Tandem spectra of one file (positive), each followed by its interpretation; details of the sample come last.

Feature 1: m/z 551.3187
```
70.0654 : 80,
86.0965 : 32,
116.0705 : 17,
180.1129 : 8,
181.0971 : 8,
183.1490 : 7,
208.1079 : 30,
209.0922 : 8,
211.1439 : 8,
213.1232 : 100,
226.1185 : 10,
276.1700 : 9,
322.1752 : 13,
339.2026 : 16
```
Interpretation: Ion C26H43N6O7+, likely [M+H]+ of C26H42N6O7; structure open. Likely class: Polypeptides. Confidence 0.99. Eluted at 3.4 min.
Chance of each structure for C26H42N6O7 [M+H]+: CC(C)CC(NC(=O)C1CCCN1C(=O)C(N)CCC(N)=O)C(=O)N1CCCC1C(=O)N1CCCC1C(=O)O (in silico) (8%); CCC(C)C(NC(=O)C(CCC(N)=O)NC(=O)C1CCCN1)C(=O)N1CCCC1C(=O)N1CCCC1C(=O)O (in silico) (3%); CCC(C)C(NC(=O)C1CCCN1C(=O)C(N)CCC(N)=O)C(=O)N1CCCC1C(=O)N1CCCC1C(=O)O (in silico) (3%); other (86%)

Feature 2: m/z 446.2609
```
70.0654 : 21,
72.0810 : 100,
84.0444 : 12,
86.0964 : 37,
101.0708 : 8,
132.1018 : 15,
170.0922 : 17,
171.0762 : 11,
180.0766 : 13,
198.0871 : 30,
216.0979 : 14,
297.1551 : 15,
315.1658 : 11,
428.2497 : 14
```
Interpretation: Ion C19H36N5O7+, likely [M+H]+ of C19H35N5O7; structure open. Confidence 0.99. Eluted at 3.5 min.

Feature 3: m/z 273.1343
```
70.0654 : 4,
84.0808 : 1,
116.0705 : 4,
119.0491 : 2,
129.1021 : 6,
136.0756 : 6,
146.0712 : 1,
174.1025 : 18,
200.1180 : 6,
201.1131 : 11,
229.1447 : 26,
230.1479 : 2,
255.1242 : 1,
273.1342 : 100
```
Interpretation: Ion C14H17N4O2+, likely [M+H]+ of C14H16N4O2; structure open. Confidence 0.83. Eluted at 3.4 min.

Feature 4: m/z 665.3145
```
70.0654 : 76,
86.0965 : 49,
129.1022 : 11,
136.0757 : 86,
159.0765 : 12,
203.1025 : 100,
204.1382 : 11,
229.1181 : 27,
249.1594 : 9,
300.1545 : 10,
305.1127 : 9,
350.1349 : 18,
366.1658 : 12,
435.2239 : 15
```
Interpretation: Assigned ions: 203.1025 C8H15N2O4+, 136.0757 C8H10NO+, 86.0965 C5H12N+, 70.0654 C4H8N+. Ion C30H45N6O11+, likely [M+H]+ of C30H44N6O11; structure open. Likely class: Polypeptides. Confidence 0.95. Eluted at 3.5 min.
Chance of each structure for C30H44N6O11 [M+H]+: CC(C)CC(N)C(=O)NC(CC(=O)O)C(=O)NC(C)C(=O)NC(Cc1ccc(O)cc1)C(=O)N1CCCC1C(=O)NC(CO)C(=O)O (in silico) (14%); other (86%)

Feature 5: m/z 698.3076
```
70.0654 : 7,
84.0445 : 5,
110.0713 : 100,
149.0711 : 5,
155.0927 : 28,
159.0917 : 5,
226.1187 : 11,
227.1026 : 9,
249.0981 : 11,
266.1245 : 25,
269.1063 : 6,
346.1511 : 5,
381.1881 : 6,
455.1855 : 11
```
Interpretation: Ion C32H44N9O7S+, likely [M+H]+ of C32H43N9O7S; structure open. Likely class: Carboxylic acids and derivatives. Confidence 0.98. Eluted at 3.5 min.
Chance of each structure for C32H43N9O7S [M+H]+: CSCCC(NC(=O)C(N)Cc1c[nH]c2ccccc12)C(=O)NC(Cc1cnc[nH]1)C(=O)NC(CCC(N)=O)C(=O)N1CCCC1C(=O)O (in silico) (22%); other (78%)

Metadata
Organism or sample type: Escherichia coli
Acquired on: Q Exactive
Preparation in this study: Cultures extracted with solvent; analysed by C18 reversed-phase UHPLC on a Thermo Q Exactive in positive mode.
Method: C18 RP-UHPLC positive, Q Exactive
Title: cheese cultures - Jan 2018
